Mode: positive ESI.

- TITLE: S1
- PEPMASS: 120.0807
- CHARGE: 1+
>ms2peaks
m/z 120.0806 (100) C8H10N+ (precursor),
m/z 103.0540 (31) C8H7+ (NH3 lost),
m/z 102.0911 (15),
m/z 92.0493 (9) C6H6N+ (C2H4 lost),
m/z 93.0696 (6) C7H9+ (HCN lost),
m/z 74.0598 (4),
m/z 91.0541 (4) C7H7+ (CH3N lost),
m/z 65.0387 (4) C5H5+ (C3H5N lost),
m/z 92.0574 (3),
m/z 70.0009 (2),
m/z 75.9703 (2)
Interpretation: The ion is C8H10N+. Likely class: Organonitrogen compounds. tR 3.2 min.

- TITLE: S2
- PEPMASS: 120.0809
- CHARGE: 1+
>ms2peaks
m/z 120.0806 (100) C8H10N+ (precursor),
m/z 103.0541 (23) C8H7+ (NH3 lost),
m/z 102.0913 (17),
m/z 92.0494 (10) C6H6N+ (C2H4 lost),
m/z 92.0574 (6),
m/z 93.0697 (5) C7H9+ (HCN lost),
m/z 74.0598 (4),
m/z 91.0542 (3) C7H7+ (CH3N lost),
m/z 78.9307 (2),
m/z 97.0081 (2)
Interpretation: The ion is C8H10N+. tR 3.3 min.

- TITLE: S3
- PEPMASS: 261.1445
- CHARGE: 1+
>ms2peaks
m/z 86.0962 (100) C5H12N+ (C6H9NO5 lost),
m/z 132.1016 (65) C6H14NO2+ (C5H7NO3 lost),
m/z 84.0442 (57) C4H6NO+ (C7H15NO4 lost),
m/z 261.1440 (30) C11H21N2O5+ (precursor),
m/z 198.1120 (14) C10H16NO3+ (CH5NO2 lost),
m/z 130.0496 (13) C5H8NO3+ (C6H13NO2 lost),
m/z 244.1175 (13) C11H18NO5+ (NH3 lost),
m/z 142.0495 (3) C6H8NO3+ (C5H13NO2 lost),
m/z 86.0599 (3) C4H8NO+ (C7H13NO4 lost),
m/z 169.0855 (2) C9H13O3+ (C2H8N2O2 lost),
m/z 56.0496 (2) C3H6N+,
m/z 102.0548 (2) C4H8NO2+ (C7H13NO3 lost),
m/z 114.0549 (2),
m/z 152.1070 (1) C9H14NO+ (C2H7NO4 lost),
m/z 69.0700 (1)
Interpretation: gamma-Glutamylleucine, C11H20N2O5, [M+H]+, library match (level 2). SMILES CC(C)CC(N=C(O)CCC(N)C(=O)O)C(=O)O Stereochemistry is not determined. Compound class: Organic acids and derivatives > Carboxylic acids and derivatives. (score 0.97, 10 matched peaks). tR 3.3 min.

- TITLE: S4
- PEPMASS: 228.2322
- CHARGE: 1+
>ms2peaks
m/z 228.2317 (100) C14H30NO+ (precursor),
m/z 60.0445 (19) C2H6NO+ (C12H24 lost),
m/z 57.0700 (11) C4H9+ (C10H21NO lost),
m/z 114.0909 (5) C6H12NO+ (C8H18 lost),
m/z 181.9508 (5),
m/z 55.9346 (4),
m/z 86.0962 (4) C5H12N+ (C9H18O lost),
m/z 115.0944 (4),
m/z 163.9400 (4),
m/z 71.0855 (4) C5H11+ (C9H19NO lost),
m/z 116.0704 (4),
m/z 70.0651 (3) C4H8N+ (C10H22O lost),
m/z 129.1021 (3),
m/z 186.9552 (3),
m/z 84.0805 (3) C5H10N+ (C9H20O lost),
m/z 128.9506 (2),
m/z 146.9605 (2),
m/z 105.9343 (2),
m/z 55.0542 (2) C4H7+ (C10H23NO lost),
m/z 72.0446 (2) C3H6NO+ (C11H24 lost),
m/z 95.0849 (1) C7H11+ (C7H19NO lost),
m/z 102.0912 (1) C5H12NO+ (C9H18 lost),
m/z 72.0805 (1) C4H10N+ (C10H20O lost),
m/z 74.0599 (1) C3H8NO+ (C11H22 lost),
m/z 78.0248 (1),
m/z 190.0588 (1),
m/z 74.9530 (1),
m/z 84.0444 (1)
Interpretation: Ion C14H30NO+, likely [M+H]+ of C14H29NO; structure open. tR 3.3 min.
Structure candidates for C14H29NO [M+H]+, most likely first: N-dodecylacetamide, CCCCCCCCCCCCNC(C)=O 0.41 | other 0.59

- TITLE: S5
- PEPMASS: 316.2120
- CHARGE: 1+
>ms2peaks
m/z 102.0911 (100) C5H12NO+,
m/z 70.0650 (83) C4H8N+,
m/z 316.2112 (77) C16H30NO5+ (precursor),
m/z 85.0283 (33) C4H5O2+,
m/z 123.1166 (22) C9H15+ (C7H15NO5 lost),
m/z 86.0961 (21) C5H12N+,
m/z 84.0805 (19) C5H10N+,
m/z 81.0698 (15) C6H9+,
m/z 106.0496 (10) C3H8NO3+,
m/z 60.0445 (10) C2H6NO+,
m/z 176.1284 (8) C8H18NO3+ (C8H12O2 lost),
m/z 72.0808 (8) C4H10N+,
m/z 62.0601 (7) C2H8NO+,
m/z 282.1909 (7),
m/z 115.0391 (6) C5H7O3+,
m/z 120.0805 (5) C8H10N+ (C8H20O5 lost),
m/z 116.0700 (5) C5H10NO2+,
m/z 137.0596 (5) C8H9O2+ (C8H21NO3 lost),
m/z 211.0967 (5),
m/z 128.1066 (4) C7H14NO+ (C9H16O4 lost),
m/z 129.1021 (4),
m/z 195.1131 (4),
m/z 109.0641 (4) C7H9O+,
m/z 84.0440 (4) C4H6NO+,
m/z 95.0853 (4),
m/z 60.0808 (4),
m/z 116.1070 (4),
m/z 190.1255 (4)
Interpretation: Ion C16H30NO5+, likely [M+H]+ of C16H29NO5; structure open. Likely class: Fatty Acyls. tR 3.5 min.
Structure candidates for C16H29NO5 [M+H]+, most likely first: COC(=O)CCC(=O)OCCN1C(C)(C)CC(O)CC1(C)C 0.10 | CC1(C)CC(OC(=O)CCCC(=O)O)CC(C)(C)N1CCO (in silico) 0.04 | COC(=O)CCC(=O)OC1CC(C)(C)N(CCO)C(C)(C)C1 (in silico) 0.04 | other 0.82

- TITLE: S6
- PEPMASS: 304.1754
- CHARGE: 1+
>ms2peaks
m/z 304.1747 (100) C14H26NO6+ (precursor),
m/z 85.0282 (65) C4H5O2+,
m/z 125.0594 (39) C7H9O2+ (C7H17NO4 lost),
m/z 143.0699 (17) C7H11O3+ (C7H15NO3 lost),
m/z 60.0808 (13) C3H10N+,
m/z 69.0698 (11) C5H9+,
m/z 97.0645 (10) C6H9O+,
m/z 227.0905 (9) C11H15O5+ (C3H11NO lost),
m/z 70.0650 (8) C4H8N+,
m/z 245.1011 (7) C11H17O6+ (C3H9N lost),
m/z 115.0752 (7) C6H11O2+ (C8H15NO4 lost),
m/z 144.1019 (5) C7H14NO2+ (C7H12O4 lost),
m/z 73.0646 (3) C4H9O+,
m/z 161.0803 (3) C7H13O4+ (C7H13NO2 lost),
m/z 86.0961 (2),
m/z 57.0336 (1),
m/z 72.0805 (1),
m/z 280.8656 (1),
m/z 199.0955 (1),
m/z 58.0651 (1),
m/z 96.1169 (1),
m/z 187.1062 (1),
m/z 153.0139 (1),
m/z 161.1326 (1)
Interpretation: CAR 7:1;O2, C14H25NO6, [M+H]+; acylcarnitine by its class-specific fragments. The places of the oxygens and of any double bond are not determined. tR 3.2 min.

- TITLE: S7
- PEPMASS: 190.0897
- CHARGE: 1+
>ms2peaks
m/z 190.0892 (100) C8H16NO2S+ (precursor),
m/z 86.0962 (79) C5H12N+ (C3H4O2S lost),
m/z 69.0698 (74) C5H9+ (C3H7NO2S lost),
m/z 101.0416 (51) C5H9S+ (C3H7NO2 lost),
m/z 58.9951 (18) C2H3S+ (C6H13NO2 lost),
m/z 144.0836 (18) C7H14NS+ (CH2O2 lost),
m/z 166.9798 (18),
m/z 86.9898 (16) C3H3OS+ (C5H13NO lost),
m/z 173.0629 (15) C8H13O2S+ (NH3 lost),
m/z 122.0272 (15) C3H8NO2S+ (C5H8 lost),
m/z 138.9856 (14),
m/z 105.0002 (11) C3H5O2S+ (C5H11N lost),
m/z 120.0111 (9) C3H6NO2S+ (C5H10 lost),
m/z 115.9698 (8),
m/z 76.0215 (8) C2H6NS+ (C6H10O2 lost),
m/z 67.0542 (7) C5H7+ (C3H9NO2S lost),
m/z 121.9655 (6),
m/z 149.0229 (5),
m/z 127.0574 (5) C7H11S+ (CH5NO2 lost),
m/z 162.0547 (4),
m/z 153.9721 (4),
m/z 176.1598 (4),
m/z 50.8990 (2)
Interpretation: Ion C8H16NO2S+, likely [M+H]+ of C8H15NO2S; structure open. Likely class: Carboxylic acids and derivatives. tR 3.5 min.
Structure candidates for C8H15NO2S [M+H]+, most likely first: 2-butan-2-yl-1,3-thiazolidine-4-carboxylic acid, CCC(C)C1NC(C(=O)O)CS1 0.08 | 2-butyl-1,3-thiazolidine-4-carboxylic acid, CCCCC1NC(C(=O)O)CS1 0.04 | 2-(tert-butyl)-1,3-thiazolane-4-carboxylic acid, CC(C)(C)C1NC(C(=O)O)CS1 0.03 | other 0.85

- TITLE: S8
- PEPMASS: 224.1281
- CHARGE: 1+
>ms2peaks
m/z 224.1275 (100) C12H18NO3+ (precursor),
m/z 93.0696 (58) C7H9+ (C5H9NO3 lost),
m/z 165.0539 (35) C9H9O3+ (C3H9N lost),
m/z 121.0644 (31) C8H9O+ (C4H9NO2 lost),
m/z 79.0540 (19) C6H7+ (C6H11NO3 lost),
m/z 200.9720 (19),
m/z 155.9742 (19),
m/z 91.0541 (15) C7H7+ (C5H11NO3 lost),
m/z 58.0652 (11) C3H8N+ (C9H10O3 lost),
m/z 177.9561 (9),
m/z 120.0806 (9) C8H10N+ (C4H8O3 lost),
m/z 60.0808 (8) C3H10N+ (C9H8O3 lost),
m/z 70.0651 (6) C4H8N+ (C8H10O3 lost),
m/z 119.0489 (5) C8H7O+ (C4H11NO2 lost),
m/z 72.0443 (5) C3H6NO+ (C9H12O2 lost),
m/z 196.1206 (4),
m/z 156.9820 (4),
m/z 153.9585 (4),
m/z 84.0805 (4) C5H10N+ (C7H8O3 lost),
m/z 221.1373 (3),
m/z 102.9477 (3),
m/z 60.0553 (3)
Interpretation: The ion is C12H18NO3+. tR 3.2 min.

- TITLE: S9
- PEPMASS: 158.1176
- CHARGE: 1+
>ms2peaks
m/z 95.0853 (100) C7H11+ (CH5NO2 lost),
m/z 112.1119 (79) C7H14N+ (CH2O2 lost),
m/z 125.0022 (62),
m/z 86.0963 (31) C5H12N+ (C3H4O2 lost),
m/z 56.0496 (27) C3H6N+ (C5H10O2 lost),
m/z 106.9917 (25),
m/z 69.0698 (21) C5H9+ (C3H7NO2 lost),
m/z 158.1167 (21) C8H16NO2+ (precursor),
m/z 102.0547 (18) C4H8NO2+ (C4H8 lost),
m/z 67.0542 (17) C5H7+ (C3H9NO2 lost),
m/z 97.0074 (16),
m/z 78.9969 (12),
m/z 55.9344 (10),
m/z 141.0902 (9) C8H13O2+ (NH3 lost),
m/z 112.0754 (9) C6H10NO+ (C2H6O lost),
m/z 102.0914 (8) C5H12NO+ (C3H4O lost),
m/z 70.0652 (8) C4H8N+ (C4H8O2 lost),
m/z 55.0544 (7) C4H7+ (C4H9NO2 lost),
m/z 83.0491 (7) C5H7O+ (C3H9NO lost),
m/z 123.0805 (7) C8H11O+ (H2O + NH3 lost),
m/z 95.0491 (6) C6H7O+ (C2H9NO lost),
m/z 130.0650 (5),
m/z 128.9503 (5),
m/z 98.0680 (5),
m/z 113.0596 (5) C6H9O2+ (C2H7N lost),
m/z 130.1215 (4) C7H16NO+ (CO lost),
m/z 81.0695 (4) C6H9+ (C2H7NO2 lost),
m/z 74.0235 (4) C2H4NO2+ (C6H12 lost),
m/z 146.9610 (4),
m/z 88.0756 (4),
m/z 99.0432 (4),
m/z 113.0955 (4),
m/z 116.9659 (4),
m/z 57.0701 (4),
m/z 109.8433 (4),
m/z 105.8770 (4)
Interpretation: The ion is C8H16NO2+. tR 3.2 min.
Structure candidates for C8H15NO2 [M+H]+, most likely first: 2-aminooct-4-enoic acid, CCCC=CCC(N)C(=O)O 0.13 | 2-amino-6-methylhept-5-enoic acid, CC(C)=CCCC(N)C(=O)O 0.03 | other 0.84

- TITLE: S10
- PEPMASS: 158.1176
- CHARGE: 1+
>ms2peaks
m/z 95.0853 (100) C7H11+ (CH5NO2 lost),
m/z 112.1117 (100) C7H14N+ (CH2O2 lost),
m/z 125.0022 (53),
m/z 86.0962 (38) C5H12N+ (C3H4O2 lost),
m/z 56.0497 (37) C3H6N+ (C5H10O2 lost),
m/z 106.9918 (32),
m/z 102.0547 (25) C4H8NO2+ (C4H8 lost),
m/z 69.0698 (21) C5H9+ (C3H7NO2 lost),
m/z 158.1164 (19) C8H16NO2+ (precursor),
m/z 97.0073 (16),
m/z 78.9968 (15),
m/z 141.0911 (12) C8H13O2+ (NH3 lost),
m/z 55.9345 (12),
m/z 67.0542 (11) C5H7+ (C3H9NO2 lost),
m/z 130.1226 (10) C7H16NO+ (CO lost),
m/z 70.0650 (10) C4H8N+ (C4H8O2 lost),
m/z 112.0755 (10) C6H10NO+ (C2H6O lost),
m/z 97.0648 (9) C6H9O+ (C2H7NO lost),
m/z 113.0593 (8) C6H9O2+ (C2H7N lost),
m/z 146.9613 (8),
m/z 130.0647 (8),
m/z 102.0910 (8) C5H12NO+ (C3H4O lost),
m/z 57.0699 (8) C4H9+ (C4H7NO2 lost),
m/z 128.9503 (7),
m/z 81.0696 (6) C6H9+ (C2H7NO2 lost),
m/z 74.0235 (6) C2H4NO2+ (C6H12 lost),
m/z 95.0486 (6) C6H7O+ (C2H9NO lost),
m/z 153.9556 (5),
m/z 84.0807 (5) C5H10N+ (C3H6O2 lost),
m/z 55.0544 (5) C4H7+ (C4H9NO2 lost),
m/z 90.9471 (5),
m/z 123.0805 (5) C8H11O+ (H2O + NH3 lost),
m/z 135.9451 (4),
m/z 130.0863 (4) C6H12NO2+ (C2H4 lost),
m/z 88.0752 (4),
m/z 72.9167 (3)
Interpretation: The ion is C8H16NO2+. tR 3.5 min.
Structure candidates for C8H15NO2 [M+H]+, most likely first: 2-aminooct-4-enoic acid, CCCC=CCC(N)C(=O)O 0.13 | 2-amino-6-methylhept-5-enoic acid, CC(C)=CCCC(N)C(=O)O 0.03 | other 0.84

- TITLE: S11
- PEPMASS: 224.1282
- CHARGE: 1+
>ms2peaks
m/z 224.1275 (100) C12H18NO3+ (precursor),
m/z 93.0697 (53) C7H9+ (C5H9NO3 lost),
m/z 165.0544 (35) C9H9O3+ (C3H9N lost),
m/z 121.0645 (23) C8H9O+ (C4H9NO2 lost),
m/z 79.0540 (19) C6H7+ (C6H11NO3 lost),
m/z 200.9724 (14),
m/z 155.9745 (12),
m/z 58.0652 (12) C3H8N+ (C9H10O3 lost),
m/z 91.0541 (10) C7H7+ (C5H11NO3 lost),
m/z 60.0808 (10) C3H10N+ (C9H8O3 lost),
m/z 177.9558 (8),
m/z 70.0650 (5) C4H8N+ (C8H10O3 lost),
m/z 119.0491 (5) C8H7O+ (C4H11NO2 lost),
m/z 72.0443 (4) C3H6NO+ (C9H12O2 lost),
m/z 84.0805 (4) C5H10N+ (C7H8O3 lost),
m/z 95.0485 (4) C6H7O+ (C6H11NO2 lost),
m/z 103.0539 (3) C8H7+ (C4H11NO3 lost),
m/z 156.9817 (3),
m/z 114.9475 (3),
m/z 97.0831 (3),
m/z 153.9583 (3),
m/z 214.7750 (2),
m/z 104.0835 (2)
Interpretation: The ion is C12H18NO3+. tR 3.4 min.
Structure candidates for C12H18NO3 [M]+, most likely first: tyrosine betaine, C[N+](C)(C)C(Cc1ccc(O)cc1)C(=O)O 0.10 | C[N+](C)(C)CC(OC(=O)O)c1ccccc1 (in silico) 0.05 | other 0.85

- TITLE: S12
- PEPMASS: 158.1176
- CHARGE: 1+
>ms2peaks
m/z 112.1118 (100) C7H14N+ (CH2O2 lost),
m/z 95.0853 (78) C7H11+ (CH5NO2 lost),
m/z 125.0022 (47),
m/z 86.0963 (27) C5H12N+ (C3H4O2 lost),
m/z 56.0496 (23) C3H6N+ (C5H10O2 lost),
m/z 158.1166 (20) C8H16NO2+ (precursor),
m/z 102.0548 (19) C4H8NO2+ (C4H8 lost),
m/z 69.0698 (19) C5H9+ (C3H7NO2 lost),
m/z 106.9914 (19),
m/z 97.0072 (15),
m/z 78.9969 (14),
m/z 141.0905 (10) C8H13O2+ (NH3 lost),
m/z 112.0754 (10) C6H10NO+ (C2H6O lost),
m/z 128.9502 (9),
m/z 102.0912 (9) C5H12NO+ (C3H4O lost),
m/z 113.0594 (8) C6H9O2+ (C2H7N lost),
m/z 70.0650 (8) C4H8N+ (C4H8O2 lost),
m/z 67.0542 (8) C5H7+ (C3H9NO2 lost),
m/z 55.9346 (7),
m/z 130.1225 (5) C7H16NO+ (CO lost),
m/z 81.0698 (5) C6H9+ (C2H7NO2 lost),
m/z 95.0488 (5) C6H7O+ (C2H9NO lost),
m/z 88.0756 (4) C4H10NO+ (C4H6O lost),
m/z 85.0644 (4) C5H9O+ (C3H7NO lost),
m/z 72.9369 (4),
m/z 97.0648 (4) C6H9O+ (C2H7NO lost),
m/z 55.0545 (4),
m/z 57.0700 (4),
m/z 129.1182 (3),
m/z 63.0021 (3),
m/z 123.0428 (3),
m/z 74.0233 (3),
m/z 72.0804 (3),
m/z 150.8436 (3),
m/z 84.9429 (3),
m/z 98.0678 (3)
Interpretation: The ion is C8H16NO2+. tR 3.4 min.
Structure candidates for C8H15NO2 [M+H]+, most likely first: 2-aminooct-4-enoic acid, CCCC=CCC(N)C(=O)O 0.13 | 2-amino-6-methylhept-5-enoic acid, CC(C)=CCCC(N)C(=O)O 0.03 | other 0.84

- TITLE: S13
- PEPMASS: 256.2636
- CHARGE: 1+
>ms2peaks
m/z 256.2628 (100) C16H34NO+ (precursor),
m/z 57.0700 (10) C4H9+ (C12H25NO lost),
m/z 70.0651 (10) C4H8N+ (C12H26O lost),
m/z 88.0756 (10) C4H10NO+ (C12H24 lost),
m/z 102.0911 (7) C5H12NO+ (C11H22 lost),
m/z 86.0961 (6) C5H12N+ (C11H22O lost),
m/z 74.0598 (4) C3H8NO+ (C13H26 lost),
m/z 55.0543 (4) C4H7+,
m/z 71.0854 (3) C5H11+ (C11H23NO lost),
m/z 84.0804 (3) C5H10N+ (C11H24O lost),
m/z 69.0700 (3) C5H9+ (C11H25NO lost),
m/z 129.1020 (3),
m/z 168.1348 (2),
m/z 130.0863 (2),
m/z 95.0861 (2) C7H11+ (C9H23NO lost),
m/z 65.0962 (1),
m/z 55.9155 (1)
Interpretation: Ion C16H34NO+, likely [M+H]+ of C16H33NO; structure open. tR 3.4 min.

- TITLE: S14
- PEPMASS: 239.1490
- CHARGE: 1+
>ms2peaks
m/z 89.0595 (100) C4H9O2+ (C6H14O4 lost),
m/z 133.0857 (40) C6H13O3+ (C4H10O3 lost),
m/z 57.0701 (31) C4H9+ (C6H14O6 lost),
m/z 71.0854 (25) C5H11+ (C5H12O6 lost),
m/z 81.0697 (21) C6H9+ (C4H14O6 lost),
m/z 95.0853 (20) C7H11+ (C3H12O6 lost),
m/z 67.0543 (14) C5H7+ (C5H16O6 lost),
m/z 109.1011 (13) C8H13+ (C2H10O6 lost),
m/z 85.1012 (11) C6H13+ (C4H10O6 lost),
m/z 69.0698 (11) C5H9+ (C5H14O6 lost),
m/z 83.0852 (11) C6H11+ (C4H12O6 lost),
m/z 239.1467 (10) C10H23O6+ (precursor),
m/z 55.0544 (9) C4H7+ (C6H16O6 lost),
m/z 233.9218 (8),
m/z 107.0698 (7) C4H11O3+ (C6H12O3 lost),
m/z 149.1138 (7),
m/z 79.0545 (7) C6H7+ (C4H16O6 lost),
m/z 70.0650 (6),
m/z 64.9020 (6),
m/z 68.9049 (5)
Interpretation: The ion is C10H23O6+. tR 3.3 min.
Structure candidates for C10H22O6 [M+H]+, most likely first: pentaethylene glycol, OCCOCCOCCOCCOCCO 0.30 | other 0.70

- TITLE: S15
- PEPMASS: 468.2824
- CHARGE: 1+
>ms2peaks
m/z 70.0650 (100) C4H8N+,
m/z 468.2814 (64) C22H38N5O6+ (precursor),
m/z 169.1331 (19) C9H17N2O+,
m/z 72.0806 (16) C4H10N+,
m/z 197.1280 (15) C10H17N2O2+,
m/z 369.2125 (12) C17H29N4O5+ (C5H9NO lost),
m/z 98.0598 (11) C5H8NO+,
m/z 272.1596 (10) C12H22N3O4+ (C10H16N2O2 lost),
m/z 126.0546 (7) C6H8NO2+,
m/z 86.0962 (6) C5H12N+,
m/z 84.0805 (4),
m/z 129.1019 (4),
m/z 294.1830 (4),
m/z 64.9060 (3),
m/z 110.0702 (3)
Interpretation: Ion C22H38N5O6+, likely [M+H]+ of C22H37N5O6; structure open. Likely class: Polypeptides. tR 3.6 min.
Structure candidates for C22H37N5O6 [M+H]+, most likely first: CC(C)C(N)C(=O)N1CCCC1C(=O)N1CCCC1C(=O)NC(C(=O)NCC(=O)O)C(C)C (in silico) 0.20 | other 0.80

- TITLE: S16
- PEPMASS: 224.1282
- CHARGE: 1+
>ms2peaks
m/z 224.1277 (100) C12H18NO3+ (precursor),
m/z 93.0697 (53) C7H9+ (C5H9NO3 lost),
m/z 165.0542 (33) C9H9O3+ (C3H9N lost),
m/z 121.0645 (24) C8H9O+ (C4H9NO2 lost),
m/z 79.0541 (18) C6H7+ (C6H11NO3 lost),
m/z 200.9722 (15),
m/z 58.0653 (12) C3H8N+ (C9H10O3 lost),
m/z 155.9744 (12),
m/z 91.0541 (9) C7H7+ (C5H11NO3 lost),
m/z 177.9566 (7),
m/z 60.0809 (6) C3H10N+ (C9H8O3 lost),
m/z 156.9825 (5),
m/z 119.0488 (4) C8H7O+ (C4H11NO2 lost),
m/z 106.8585 (3),
m/z 72.0444 (3) C3H6NO+ (C9H12O2 lost),
m/z 95.0491 (3) C6H7O+ (C6H11NO2 lost),
m/z 84.0806 (2) C5H10N+ (C7H8O3 lost),
m/z 216.8523 (2),
m/z 200.9560 (2),
m/z 50.0794 (2),
m/z 51.0779 (2)
Interpretation: The ion is C12H18NO3+. tR 3.5 min.
Structure candidates for C12H18NO3 [M]+, most likely first: tyrosine betaine, C[N+](C)(C)C(Cc1ccc(O)cc1)C(=O)O 0.10 | C[N+](C)(C)CC(OC(=O)O)c1ccccc1 (in silico) 0.05 | other 0.85

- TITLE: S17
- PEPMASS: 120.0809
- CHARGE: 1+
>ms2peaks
m/z 120.0805 (100) C8H10N+ (precursor),
m/z 103.0540 (29) C8H7+ (NH3 lost),
m/z 102.0910 (12),
m/z 92.0493 (9) C6H6N+ (C2H4 lost),
m/z 93.0698 (7) C7H9+ (HCN lost),
m/z 92.0575 (3),
m/z 65.0386 (3) C5H5+ (C3H5N lost),
m/z 56.0497 (3) C3H6N+ (C5H4 lost),
m/z 50.0727 (2),
m/z 60.0445 (2),
m/z 74.0598 (2)
Interpretation: The ion is C8H10N+. May be an in-source fragment. tR 3.6 min.

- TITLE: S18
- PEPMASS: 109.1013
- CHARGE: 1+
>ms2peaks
m/z 67.0542 (100) C5H7+ (C3H6 lost),
m/z 109.1010 (72) C8H13+ (precursor),
m/z 81.0698 (28) C6H9+ (C2H4 lost),
m/z 79.0541 (9) C6H7+ (C2H6 lost),
m/z 55.0545 (8) C4H7+ (C4H6 lost),
m/z 86.0061 (8),
m/z 53.0388 (3),
m/z 107.0854 (3),
m/z 88.0040 (2),
m/z 81.0334 (2),
m/z 74.9975 (2),
m/z 69.0699 (2),
m/z 65.0385 (1),
m/z 98.8837 (1),
m/z 55.9949 (1)
Interpretation: The ion is C8H13+. tR 3.3 min.

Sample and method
Source: Mus musculus
Mass spectrometer: Q Exactive
Study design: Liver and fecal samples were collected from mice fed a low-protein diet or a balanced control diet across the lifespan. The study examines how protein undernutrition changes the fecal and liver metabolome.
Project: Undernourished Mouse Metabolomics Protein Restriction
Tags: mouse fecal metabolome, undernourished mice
